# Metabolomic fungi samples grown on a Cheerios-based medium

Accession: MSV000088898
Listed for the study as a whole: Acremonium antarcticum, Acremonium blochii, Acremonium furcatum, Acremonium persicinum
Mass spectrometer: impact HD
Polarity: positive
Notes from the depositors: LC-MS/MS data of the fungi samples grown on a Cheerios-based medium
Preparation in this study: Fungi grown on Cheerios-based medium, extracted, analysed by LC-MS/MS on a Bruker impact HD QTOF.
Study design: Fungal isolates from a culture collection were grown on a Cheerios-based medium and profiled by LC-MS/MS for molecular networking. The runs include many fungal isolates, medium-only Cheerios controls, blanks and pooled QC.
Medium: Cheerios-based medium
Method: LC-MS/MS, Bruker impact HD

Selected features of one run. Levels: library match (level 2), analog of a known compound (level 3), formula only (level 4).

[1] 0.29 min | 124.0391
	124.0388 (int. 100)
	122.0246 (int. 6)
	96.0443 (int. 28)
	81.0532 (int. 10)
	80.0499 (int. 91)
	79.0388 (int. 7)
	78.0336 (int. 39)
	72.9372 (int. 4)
Neutral formula C6H5NO2 ([M+H]+); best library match nicotinic acid, SMILES O=C(O)c1cccnc1. Alternative with the same formula: Isonicotinic acid (O=C(O)c1ccncc1).
Peak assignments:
- 124.0388 C6H6NO2+ (precursor)
- 96.0443 C5H6NO+
- 80.0499 C5H6N+
- 78.0336 C5H4N+

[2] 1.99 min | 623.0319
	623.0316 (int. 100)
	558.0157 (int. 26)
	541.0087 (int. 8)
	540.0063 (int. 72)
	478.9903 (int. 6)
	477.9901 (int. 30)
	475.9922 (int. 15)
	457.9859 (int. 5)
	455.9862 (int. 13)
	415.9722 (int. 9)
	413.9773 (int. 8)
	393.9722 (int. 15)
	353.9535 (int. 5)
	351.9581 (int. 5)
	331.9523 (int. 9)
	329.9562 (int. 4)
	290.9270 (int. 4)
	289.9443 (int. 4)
Not annotated.

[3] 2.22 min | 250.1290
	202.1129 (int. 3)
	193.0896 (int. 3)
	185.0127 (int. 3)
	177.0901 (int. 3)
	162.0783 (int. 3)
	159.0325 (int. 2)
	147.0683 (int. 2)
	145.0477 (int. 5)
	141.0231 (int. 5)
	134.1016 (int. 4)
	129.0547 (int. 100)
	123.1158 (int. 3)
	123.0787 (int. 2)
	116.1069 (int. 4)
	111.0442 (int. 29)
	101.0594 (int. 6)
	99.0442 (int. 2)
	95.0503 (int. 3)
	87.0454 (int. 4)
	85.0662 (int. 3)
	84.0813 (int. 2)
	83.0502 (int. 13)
Likely formula C10H16O6 ([M+NH4]+, ion C10H20NO6+).
Peak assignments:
- 129.0547 C6H9O3+
- 111.0442 C6H7O2+
- 101.0594 C5H9O2+
- 83.0502 C5H7O+

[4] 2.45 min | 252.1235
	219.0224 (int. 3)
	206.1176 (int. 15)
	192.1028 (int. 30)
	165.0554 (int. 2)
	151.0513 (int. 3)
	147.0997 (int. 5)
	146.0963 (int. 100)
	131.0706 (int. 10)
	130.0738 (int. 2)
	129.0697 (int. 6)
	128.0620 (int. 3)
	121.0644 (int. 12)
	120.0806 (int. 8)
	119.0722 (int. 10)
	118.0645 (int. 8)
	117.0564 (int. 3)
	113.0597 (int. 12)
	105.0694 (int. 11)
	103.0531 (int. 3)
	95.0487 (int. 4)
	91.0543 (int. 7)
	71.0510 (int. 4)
Likely formula C13H17NO4 ([M+H]+, ion C13H18NO4+).
Chance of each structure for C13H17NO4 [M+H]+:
- 1-methyl hydrogen 3-phenyl-2(s),2'(s)-iminodipropionate, COC(=O)C(Cc1ccccc1)NC(C)C(=O)O 0.24
- other 0.76
Peak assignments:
- 206.1176 C12H16NO2+
- 192.1028 C11H14NO2+
- 146.0963 C10H12N+
- 131.0706 C6H11O3+
- 129.0697 C10H9+
- 121.0644 C8H9O+
- 120.0806 C8H10N+
- 118.0645 C8H8N+
- 113.0597 C6H9O2+
- 105.0694 C8H9+
- 91.0543 C7H7+

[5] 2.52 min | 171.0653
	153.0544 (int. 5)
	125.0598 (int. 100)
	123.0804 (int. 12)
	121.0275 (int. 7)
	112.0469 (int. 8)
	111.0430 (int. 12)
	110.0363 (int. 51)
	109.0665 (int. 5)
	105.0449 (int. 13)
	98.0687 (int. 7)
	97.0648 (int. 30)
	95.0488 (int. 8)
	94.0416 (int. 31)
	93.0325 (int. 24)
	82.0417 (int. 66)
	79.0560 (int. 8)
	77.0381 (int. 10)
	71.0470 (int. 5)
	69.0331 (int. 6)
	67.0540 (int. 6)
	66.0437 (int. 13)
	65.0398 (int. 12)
Likely formula C8H10O4 ([M+H]+, ion C8H11O4+).
Chance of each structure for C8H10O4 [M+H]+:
- Penicillic acid, C=C(C)C(=O)C(=CC(=O)O)OC 0.47
- 5-hydroxy-4-methoxy-5-prop-1-en-2-ylfuran-2-one, C=C(C)C1(O)OC(=O)C=C1OC 0.08
- Aspersclerotiorone G, C=C(OC)C1(O)OC(=O)C=C1C 0.06
- 3-methoxy-6,6-dimethylpyran-2,5-dione, COC1=CC(=O)C(C)(C)OC1=O 0.05
- other 0.34
Peak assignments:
- 153.0544 C8H9O3+
- 125.0598 C7H9O2+
- 121.0275 C7H5O2+
- 111.0430 C6H7O2+
- 97.0648 C6H9O+
- 95.0488 C6H7O+
- 93.0325 C6H5O+
- 77.0381 C6H5+
- 69.0331 C4H5O+
- 67.0540 C5H7+

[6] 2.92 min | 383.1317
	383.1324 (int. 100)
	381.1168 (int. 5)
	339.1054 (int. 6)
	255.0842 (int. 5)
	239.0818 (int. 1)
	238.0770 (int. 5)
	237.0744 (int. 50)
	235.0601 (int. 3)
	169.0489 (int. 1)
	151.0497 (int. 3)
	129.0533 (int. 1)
Likely formula C16H24O9 ([M+Na]+, ion C16H24NaO9+). This ion alone may not settle the call.

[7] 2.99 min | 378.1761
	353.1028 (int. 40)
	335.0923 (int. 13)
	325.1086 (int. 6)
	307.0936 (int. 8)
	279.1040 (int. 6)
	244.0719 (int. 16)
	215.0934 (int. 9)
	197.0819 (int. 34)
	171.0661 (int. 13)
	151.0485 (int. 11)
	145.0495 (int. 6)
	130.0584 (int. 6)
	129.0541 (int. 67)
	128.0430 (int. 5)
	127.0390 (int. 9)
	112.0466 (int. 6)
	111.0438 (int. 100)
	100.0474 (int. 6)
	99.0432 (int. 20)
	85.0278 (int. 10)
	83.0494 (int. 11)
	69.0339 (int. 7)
Likely formula C16H24O9 ([M+NH4]+, ion C16H28NO9+).
Peak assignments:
- 197.0819 C10H13O4+
- 171.0661 C8H11O4+
- 145.0495 C6H9O4+
- 129.0541 C6H9O3+
- 127.0390 C6H7O3+
- 111.0438 C6H7O2+
- 99.0432 C5H7O2+
- 85.0278 C4H5O2+
- 83.0494 C5H7O+
- 69.0339 C4H5O+

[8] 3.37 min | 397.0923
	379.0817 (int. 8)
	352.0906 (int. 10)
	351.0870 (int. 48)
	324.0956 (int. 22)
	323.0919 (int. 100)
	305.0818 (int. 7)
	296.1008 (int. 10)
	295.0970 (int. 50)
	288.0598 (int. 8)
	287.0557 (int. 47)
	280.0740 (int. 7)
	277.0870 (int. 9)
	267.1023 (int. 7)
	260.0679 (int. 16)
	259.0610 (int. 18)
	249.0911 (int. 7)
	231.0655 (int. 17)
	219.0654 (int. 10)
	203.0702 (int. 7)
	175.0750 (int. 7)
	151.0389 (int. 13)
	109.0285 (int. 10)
Composition C21H17O8+; not identified further.
Peak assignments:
- 379.0817 C21H15O7+
- 351.0870 C20H15O6+
- 323.0919 C19H15O5+
- 305.0818 C19H13O4+
- 295.0970 C18H15O4+
- 287.0557 C15H11O6+
- 277.0870 C18H13O3+
- 267.1023 C17H15O3+
- 259.0610 C14H11O5+
- 249.0911 C17H13O2+
- 231.0655 C13H11O4+
- 219.0654 C12H11O4+
- 203.0702 C12H11O3+
- 175.0750 C11H11O2+
- 151.0389 C8H7O3+
- 109.0285 C6H5O2+

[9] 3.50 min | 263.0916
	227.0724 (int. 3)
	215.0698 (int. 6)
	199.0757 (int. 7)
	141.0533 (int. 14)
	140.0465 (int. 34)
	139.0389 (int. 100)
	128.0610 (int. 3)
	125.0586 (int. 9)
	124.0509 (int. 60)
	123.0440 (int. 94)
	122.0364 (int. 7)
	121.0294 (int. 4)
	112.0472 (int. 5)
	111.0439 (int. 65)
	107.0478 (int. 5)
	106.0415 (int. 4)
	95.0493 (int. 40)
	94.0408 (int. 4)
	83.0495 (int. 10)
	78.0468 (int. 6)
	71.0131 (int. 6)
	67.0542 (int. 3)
Likely formula C14H14O5 ([M+H]+, ion C14H15O5+). Class: Benzene and substituted derivatives.
Peak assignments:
- 215.0698 C13H11O3+
- 199.0757 C13H11O2+
- 141.0533 C7H9O3+
- 139.0389 C7H7O3+
- 125.0586 C7H9O2+
- 111.0439 C6H7O2+
- 107.0478 C7H7O+
- 95.0493 C6H7O+
- 83.0495 C5H7O+
- 71.0131 C3H3O2+

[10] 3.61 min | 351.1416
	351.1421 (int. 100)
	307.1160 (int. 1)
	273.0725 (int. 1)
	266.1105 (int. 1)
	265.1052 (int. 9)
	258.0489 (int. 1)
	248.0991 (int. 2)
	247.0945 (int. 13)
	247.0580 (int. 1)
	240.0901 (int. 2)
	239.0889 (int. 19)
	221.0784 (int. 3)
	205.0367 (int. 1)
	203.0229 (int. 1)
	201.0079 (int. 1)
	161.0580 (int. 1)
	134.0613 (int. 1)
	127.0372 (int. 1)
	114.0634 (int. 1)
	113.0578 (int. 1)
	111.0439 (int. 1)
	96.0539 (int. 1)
Likely formula C16H24O7 ([M+Na]+, ion C16H24NaO7+).
Chance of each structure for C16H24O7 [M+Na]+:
- CC(O)CC(=O)OC(C)CC=CC(=O)OC(C)CC=CC(=O)O (in silico) 0.12
- other 0.88
Peak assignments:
- 351.1421 C16H24NaO7+ (precursor)
- 221.0784 C10H14NaO4+
- 127.0372 C4H8NaO3+
- 113.0578 C4H10NaO2+

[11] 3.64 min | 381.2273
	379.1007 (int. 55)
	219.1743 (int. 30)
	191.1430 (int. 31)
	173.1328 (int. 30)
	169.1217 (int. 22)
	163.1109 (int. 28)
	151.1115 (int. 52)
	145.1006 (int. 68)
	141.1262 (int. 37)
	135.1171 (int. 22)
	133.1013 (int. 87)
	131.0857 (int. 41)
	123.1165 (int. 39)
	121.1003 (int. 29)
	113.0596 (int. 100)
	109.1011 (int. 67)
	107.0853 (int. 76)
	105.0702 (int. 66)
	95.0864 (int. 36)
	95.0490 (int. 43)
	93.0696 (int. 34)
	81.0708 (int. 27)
Composition C21H33O6+; not identified further.
Peak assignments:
- 219.1743 C15H23O+
- 191.1430 C13H19O+
- 173.1328 C13H17+
- 169.1217 C10H17O2+
- 163.1109 C11H15O+
- 151.1115 C10H15O+
- 145.1006 C11H13+
- 141.1262 C9H17O+
- 135.1171 C10H15+
- 133.1013 C10H13+
- 131.0857 C10H11+
- 123.1165 C9H15+
- 121.1003 C9H13+
- 113.0596 C6H9O2+
- 109.1011 C8H13+
- 107.0853 C8H11+
- 105.0702 C8H9+
- 95.0864 C7H11+
- 95.0490 C6H7O+
- 93.0696 C7H9+
- 81.0708 C6H9+

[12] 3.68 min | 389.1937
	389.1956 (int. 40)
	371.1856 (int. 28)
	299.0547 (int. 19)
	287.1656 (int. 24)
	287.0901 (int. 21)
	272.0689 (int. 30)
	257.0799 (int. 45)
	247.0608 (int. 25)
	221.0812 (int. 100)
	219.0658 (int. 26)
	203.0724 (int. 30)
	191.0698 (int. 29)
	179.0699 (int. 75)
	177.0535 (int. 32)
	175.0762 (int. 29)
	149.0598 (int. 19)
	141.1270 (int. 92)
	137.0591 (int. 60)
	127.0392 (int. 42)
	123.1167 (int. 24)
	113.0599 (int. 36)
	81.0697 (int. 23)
Likely formula C22H28O6 ([M+H]+, ion C22H29O6+).
Peak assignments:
- 389.1956 C22H29O6+ (precursor)
- 371.1856 C22H27O5+
- 287.1656 C18H23O3+
- 287.0901 C16H15O5+
- 257.0799 C15H13O4+
- 247.0608 C13H11O5+
- 221.0812 C12H13O4+
- 219.0658 C12H11O4+
- 191.0698 C11H11O3+
- 179.0699 C10H11O3+
- 177.0535 C10H9O3+
- 175.0762 C11H11O2+
- 149.0598 C9H9O2+
- 141.1270 C9H17O+
- 137.0591 C8H9O2+
- 127.0392 C6H7O3+
- 123.1167 C9H15+
- 113.0599 C6H9O2+
- 81.0697 C6H9+

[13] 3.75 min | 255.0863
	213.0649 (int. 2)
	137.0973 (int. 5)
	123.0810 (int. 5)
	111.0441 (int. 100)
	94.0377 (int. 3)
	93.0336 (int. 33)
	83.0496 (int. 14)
Likely formula C12H14O6 ([M+H]+, ion C12H15O6+).
Peak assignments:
- 111.0441 C6H7O2+
- 93.0336 C6H5O+
- 83.0496 C5H7O+

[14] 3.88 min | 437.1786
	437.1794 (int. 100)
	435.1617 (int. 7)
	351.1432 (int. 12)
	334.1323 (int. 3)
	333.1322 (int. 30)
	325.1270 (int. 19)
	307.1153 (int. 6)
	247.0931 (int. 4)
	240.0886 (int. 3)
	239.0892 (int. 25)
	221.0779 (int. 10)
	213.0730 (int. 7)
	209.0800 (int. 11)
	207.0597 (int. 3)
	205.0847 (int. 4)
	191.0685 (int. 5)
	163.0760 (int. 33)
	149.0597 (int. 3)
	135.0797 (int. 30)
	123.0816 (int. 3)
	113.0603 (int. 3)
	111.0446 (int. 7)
Likely formula C20H30O9 ([M+Na]+, ion C20H30NaO9+).
Peak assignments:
- 437.1794 C20H30NaO9+ (precursor)
- 247.0931 C12H16NaO4+
- 221.0779 C10H14NaO4+
- 213.0730 C8H14NaO5+
- 209.0800 C11H13O4+
- 163.0760 C10H11O2+
- 149.0597 C9H9O2+
- 135.0797 C9H11O+
- 113.0603 C6H9O2+
- 111.0446 C6H7O2+

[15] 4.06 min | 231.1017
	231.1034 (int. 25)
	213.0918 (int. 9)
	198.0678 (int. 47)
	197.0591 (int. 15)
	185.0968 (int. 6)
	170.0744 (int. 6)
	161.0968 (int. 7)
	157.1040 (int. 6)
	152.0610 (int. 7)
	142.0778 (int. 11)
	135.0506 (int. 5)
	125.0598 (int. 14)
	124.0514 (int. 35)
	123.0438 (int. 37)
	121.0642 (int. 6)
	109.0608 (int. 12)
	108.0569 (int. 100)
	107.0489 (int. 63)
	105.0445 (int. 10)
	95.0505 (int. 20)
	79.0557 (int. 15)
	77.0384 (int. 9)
Composition C14H15O3+; not identified further. Class: Benzene and substituted derivatives.
Peak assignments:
- 231.1034 C14H15O3+ (precursor)
- 213.0918 C14H13O2+
- 197.0591 C13H9O2+
- 185.0968 C13H13O+
- 161.0968 C11H13O+
- 125.0598 C7H9O2+
- 121.0642 C8H9O+
- 107.0489 C7H7O+
- 77.0384 C6H5+

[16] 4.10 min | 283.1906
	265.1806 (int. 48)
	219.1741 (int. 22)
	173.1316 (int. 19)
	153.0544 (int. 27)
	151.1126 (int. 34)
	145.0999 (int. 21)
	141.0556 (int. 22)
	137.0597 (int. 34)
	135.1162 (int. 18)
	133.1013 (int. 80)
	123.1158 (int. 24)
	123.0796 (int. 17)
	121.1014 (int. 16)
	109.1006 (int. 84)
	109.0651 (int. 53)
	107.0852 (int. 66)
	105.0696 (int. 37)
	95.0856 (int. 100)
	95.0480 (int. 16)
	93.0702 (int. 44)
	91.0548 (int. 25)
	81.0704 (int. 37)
Likely formula C16H26O4 ([M+H]+, ion C16H27O4+).
Peak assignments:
- 265.1806 C16H25O3+
- 219.1741 C15H23O+
- 173.1316 C13H17+
- 153.0544 C8H9O3+
- 151.1126 C10H15O+
- 145.0999 C11H13+
- 137.0597 C8H9O2+
- 135.1162 C10H15+
- 133.1013 C10H13+
- 123.1158 C9H15+
- 121.1014 C9H13+
- 109.1006 C8H13+
- 109.0651 C7H9O+
- 107.0852 C8H11+
- 105.0696 C8H9+
- 95.0856 C7H11+
- 95.0480 C6H7O+
- 93.0702 C7H9+
- 91.0548 C7H7+
- 81.0704 C6H9+

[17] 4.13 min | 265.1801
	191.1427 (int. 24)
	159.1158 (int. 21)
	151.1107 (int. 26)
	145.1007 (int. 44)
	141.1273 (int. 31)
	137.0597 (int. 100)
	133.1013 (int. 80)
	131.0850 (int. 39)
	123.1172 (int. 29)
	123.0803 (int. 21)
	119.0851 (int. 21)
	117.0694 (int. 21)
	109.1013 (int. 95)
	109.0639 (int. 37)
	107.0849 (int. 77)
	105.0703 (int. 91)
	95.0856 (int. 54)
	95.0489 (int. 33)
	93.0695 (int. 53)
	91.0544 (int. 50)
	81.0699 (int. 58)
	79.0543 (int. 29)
Composition C16H25O3+; not identified further. May be an in-source fragment of 16.
Peak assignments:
- 191.1427 C13H19O+
- 159.1158 C12H15+
- 151.1107 C10H15O+
- 145.1007 C11H13+
- 141.1273 C9H17O+
- 137.0597 C8H9O2+
- 133.1013 C10H13+
- 131.0850 C10H11+
- 123.1172 C9H15+
- 119.0851 C9H11+
- 117.0694 C9H9+
- 109.1013 C8H13+
- 109.0639 C7H9O+
- 107.0849 C8H11+
- 105.0703 C8H9+
- 95.0856 C7H11+
- 95.0489 C6H7O+
- 93.0695 C7H9+
- 91.0544 C7H7+
- 81.0699 C6H9+
- 79.0543 C6H7+

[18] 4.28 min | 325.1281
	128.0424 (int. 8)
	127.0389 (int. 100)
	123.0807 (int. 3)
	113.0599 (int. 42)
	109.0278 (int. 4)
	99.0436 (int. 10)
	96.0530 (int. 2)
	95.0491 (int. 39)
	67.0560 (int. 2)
Likely formula C16H20O7 ([M+H]+, ion C16H21O7+). Class: Macrolides and analogues.
Chance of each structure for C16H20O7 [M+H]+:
- CC1CC=CC(=O)OC(C)CC(=O)OC(C)C(=O)C=CC(=O)O1 0.42
- CC1CC(=O)OC(C)CC=CC(=O)OC(C)C(=O)C=CC(=O)O1 0.29
- other 0.29
Peak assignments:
- 127.0389 C6H7O3+
- 113.0599 C6H9O2+
- 109.0278 C6H5O2+
- 99.0436 C5H7O2+
- 95.0491 C6H7O+

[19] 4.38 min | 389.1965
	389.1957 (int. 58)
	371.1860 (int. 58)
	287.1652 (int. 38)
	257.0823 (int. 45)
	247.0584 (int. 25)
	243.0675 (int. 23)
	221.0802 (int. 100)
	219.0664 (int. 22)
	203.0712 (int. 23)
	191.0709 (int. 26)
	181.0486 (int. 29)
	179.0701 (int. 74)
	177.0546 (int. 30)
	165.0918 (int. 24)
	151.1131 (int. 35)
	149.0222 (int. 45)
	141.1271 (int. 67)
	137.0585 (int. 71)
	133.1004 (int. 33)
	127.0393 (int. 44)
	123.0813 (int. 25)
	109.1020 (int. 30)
Composition C22H29O6+; not identified further.
Peak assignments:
- 389.1957 C22H29O6+ (precursor)
- 371.1860 C22H27O5+
- 287.1652 C18H23O3+
- 257.0823 C15H13O4+
- 247.0584 C13H11O5+
- 221.0802 C12H13O4+
- 219.0664 C12H11O4+
- 203.0712 C12H11O3+
- 191.0709 C11H11O3+
- 181.0486 C9H9O4+
- 179.0701 C10H11O3+
- 177.0546 C10H9O3+
- 165.0918 C10H13O2+
- 149.0222 C8H5O3+
- 141.1271 C9H17O+
- 137.0585 C8H9O2+
- 133.1004 C10H13+
- 127.0393 C6H7O3+
- 109.1020 C8H13+

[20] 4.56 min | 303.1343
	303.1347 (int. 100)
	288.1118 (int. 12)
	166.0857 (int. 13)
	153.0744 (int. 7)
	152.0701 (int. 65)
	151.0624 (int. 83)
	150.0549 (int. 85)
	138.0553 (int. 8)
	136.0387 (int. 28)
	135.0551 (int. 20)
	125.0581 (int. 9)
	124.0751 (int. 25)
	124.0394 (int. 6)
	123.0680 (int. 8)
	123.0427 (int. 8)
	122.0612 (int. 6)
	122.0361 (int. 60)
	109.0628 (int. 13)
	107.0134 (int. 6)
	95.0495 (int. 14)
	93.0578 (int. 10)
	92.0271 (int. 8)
Composition C16H19N2O4+; not identified further.
Peak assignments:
- 303.1347 C16H19N2O4+ (precursor)
- 166.0857 C9H12NO2+
- 152.0701 C8H10NO2+
- 150.0549 C8H8NO2+
- 138.0553 C7H8NO2+
- 136.0387 C7H6NO2+
- 135.0551 C7H7N2O+
- 125.0581 C7H9O2+
- 124.0751 C7H10NO+
- 124.0394 C6H6NO2+
- 95.0495 C6H7O+

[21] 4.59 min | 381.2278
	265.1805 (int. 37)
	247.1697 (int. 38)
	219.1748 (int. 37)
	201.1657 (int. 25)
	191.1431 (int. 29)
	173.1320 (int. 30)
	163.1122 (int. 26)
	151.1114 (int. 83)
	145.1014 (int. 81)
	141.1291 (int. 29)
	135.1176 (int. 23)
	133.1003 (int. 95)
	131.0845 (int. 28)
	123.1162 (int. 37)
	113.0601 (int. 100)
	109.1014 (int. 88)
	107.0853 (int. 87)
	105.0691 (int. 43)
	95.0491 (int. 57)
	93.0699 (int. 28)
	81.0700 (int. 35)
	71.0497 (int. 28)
Composition C21H33O6+; not identified further.
Peak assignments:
- 265.1805 C16H25O3+
- 247.1697 C16H23O2+
- 219.1748 C15H23O+
- 191.1431 C13H19O+
- 173.1320 C13H17+
- 163.1122 C11H15O+
- 151.1114 C10H15O+
- 145.1014 C11H13+
- 135.1176 C10H15+
- 133.1003 C10H13+
- 131.0845 C10H11+
- 123.1162 C9H15+
- 113.0601 C6H9O2+
- 109.1014 C8H13+
- 107.0853 C8H11+
- 105.0691 C8H9+
- 95.0491 C6H7O+
- 93.0699 C7H9+
- 81.0700 C6H9+
- 71.0497 C4H7O+

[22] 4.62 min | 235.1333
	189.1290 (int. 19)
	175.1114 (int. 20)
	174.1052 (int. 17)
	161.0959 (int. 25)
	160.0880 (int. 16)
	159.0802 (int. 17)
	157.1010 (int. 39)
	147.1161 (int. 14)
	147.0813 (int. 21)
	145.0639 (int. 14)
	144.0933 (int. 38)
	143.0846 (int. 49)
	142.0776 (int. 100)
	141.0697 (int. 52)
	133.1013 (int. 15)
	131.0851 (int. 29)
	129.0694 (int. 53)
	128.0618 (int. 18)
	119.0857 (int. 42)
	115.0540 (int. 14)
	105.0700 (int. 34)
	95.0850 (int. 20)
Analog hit: Aerugidiol | CC1=CC(=O)C(=C(C)C)CC2C(C)(O)CCC12O | [M+H-H2O]+ | delta +1.9793 | +O -CH2. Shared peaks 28, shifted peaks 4. That gives C14H19O3+. The link is tentative.
Peak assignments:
- 175.1114 C12H15O+
- 161.0959 C11H13O+
- 159.0802 C11H11O+
- 157.1010 C12H13+
- 147.1161 C11H15+
- 147.0813 C10H11O+
- 145.0639 C10H9O+
- 143.0846 C11H11+
- 141.0697 C11H9+
- 133.1013 C10H13+
- 131.0851 C10H11+
- 129.0694 C10H9+
- 119.0857 C9H11+
- 115.0540 C9H7+
- 105.0700 C8H9+
- 95.0850 C7H11+

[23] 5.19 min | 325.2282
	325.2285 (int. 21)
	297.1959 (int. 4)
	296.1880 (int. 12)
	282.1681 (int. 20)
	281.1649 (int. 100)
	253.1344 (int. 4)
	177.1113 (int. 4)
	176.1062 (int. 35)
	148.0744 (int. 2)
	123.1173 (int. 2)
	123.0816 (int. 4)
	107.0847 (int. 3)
Composition C21H29N2O+; not identified further. Class: Benzene and substituted derivatives.
Peak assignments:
- 325.2285 C21H29N2O+ (precursor)
- 281.1649 C18H21N2O+
- 253.1344 C16H17N2O+
- 176.1062 C11H14NO+

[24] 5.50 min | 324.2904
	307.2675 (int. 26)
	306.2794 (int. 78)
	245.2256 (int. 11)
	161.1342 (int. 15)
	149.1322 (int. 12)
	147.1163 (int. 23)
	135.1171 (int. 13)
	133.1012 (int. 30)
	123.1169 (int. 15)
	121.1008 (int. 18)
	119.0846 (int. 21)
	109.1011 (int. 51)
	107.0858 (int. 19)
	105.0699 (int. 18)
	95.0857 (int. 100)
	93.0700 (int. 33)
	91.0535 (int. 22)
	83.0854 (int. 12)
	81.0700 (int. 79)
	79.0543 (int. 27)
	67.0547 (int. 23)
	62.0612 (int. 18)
Composition C20H38NO2+; not identified further.
Peak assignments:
- 306.2794 C20H36NO+
- 245.2256 C18H29+
- 149.1322 C11H17+
- 147.1163 C11H15+
- 135.1171 C10H15+
- 133.1012 C10H13+
- 123.1169 C9H15+
- 121.1008 C9H13+
- 119.0846 C9H11+
- 109.1011 C8H13+
- 107.0858 C8H11+
- 105.0699 C8H9+
- 95.0857 C7H11+
- 93.0700 C7H9+
- 91.0535 C7H7+
- 83.0854 C6H11+
- 81.0700 C6H9+
- 79.0543 C6H7+
- 67.0547 C5H7+

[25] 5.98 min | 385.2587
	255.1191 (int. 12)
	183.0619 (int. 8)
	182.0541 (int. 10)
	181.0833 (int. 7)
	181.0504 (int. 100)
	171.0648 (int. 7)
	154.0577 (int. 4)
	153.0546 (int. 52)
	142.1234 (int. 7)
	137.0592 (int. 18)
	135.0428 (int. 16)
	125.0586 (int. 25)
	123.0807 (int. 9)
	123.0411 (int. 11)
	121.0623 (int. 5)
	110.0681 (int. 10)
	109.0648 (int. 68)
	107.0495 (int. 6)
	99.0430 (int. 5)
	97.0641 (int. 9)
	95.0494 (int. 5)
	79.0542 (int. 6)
Likely formula C21H36O6 ([M+H]+, ion C21H37O6+).
Chance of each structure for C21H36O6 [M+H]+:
- tributyl cyclohexane-1,2,3-tricarboxylate, CCCCOC(=O)C1CCCC(C(=O)OCCCC)C1C(=O)OCCCC 0.11
- tributyl cyclohexane-1,2,4-tricarboxylate, CCCCOC(=O)C1CCC(C(=O)OCCCC)C(C(=O)OCCCC)C1 0.07
- tributyl cyclohexane-1,3,5-tricarboxylate, CCCCOC(=O)C1CC(C(=O)OCCCC)CC(C(=O)OCCCC)C1 0.04
- tris(2-methylpropyl) cyclohexane-1,2,3-tricarboxylate, CC(C)COC(=O)C1CCCC(C(=O)OCC(C)C)C1C(=O)OCC(C)C 0.03
- other 0.75
Peak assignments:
- 181.0504 C9H9O4+
- 171.0648 C8H11O4+
- 153.0546 C8H9O3+
- 137.0592 C8H9O2+
- 135.0428 C8H7O2+
- 125.0586 C7H9O2+
- 109.0648 C7H9O+
- 107.0495 C7H7O+
- 99.0430 C5H7O2+
- 97.0641 C6H9O+
- 95.0494 C6H7O+
- 79.0542 C6H7+

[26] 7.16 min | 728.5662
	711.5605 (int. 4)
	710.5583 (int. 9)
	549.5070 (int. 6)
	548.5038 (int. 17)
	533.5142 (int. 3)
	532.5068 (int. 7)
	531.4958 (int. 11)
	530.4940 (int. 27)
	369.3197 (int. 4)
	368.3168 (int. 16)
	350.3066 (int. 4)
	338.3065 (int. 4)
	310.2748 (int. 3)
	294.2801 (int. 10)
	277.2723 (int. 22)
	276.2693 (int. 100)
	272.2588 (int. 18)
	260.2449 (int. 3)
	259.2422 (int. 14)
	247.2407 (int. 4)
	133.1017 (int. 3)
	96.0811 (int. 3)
[M+H]+ of HexCer 35:2;O3, C41H77NO9.
Peak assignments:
- 710.5583 C41H76NO8+
- 548.5038 C35H66NO3+
- 532.5068 C35H66NO2+
- 530.4940 C35H64NO2+
- 368.3168 C22H42NO3+
- 338.3065 C21H40NO2+
- 294.2801 C19H36NO+
- 276.2693 C19H34N+
- 272.2588 C16H34NO2+
- 259.2422 C19H31+
- 247.2407 C18H31+
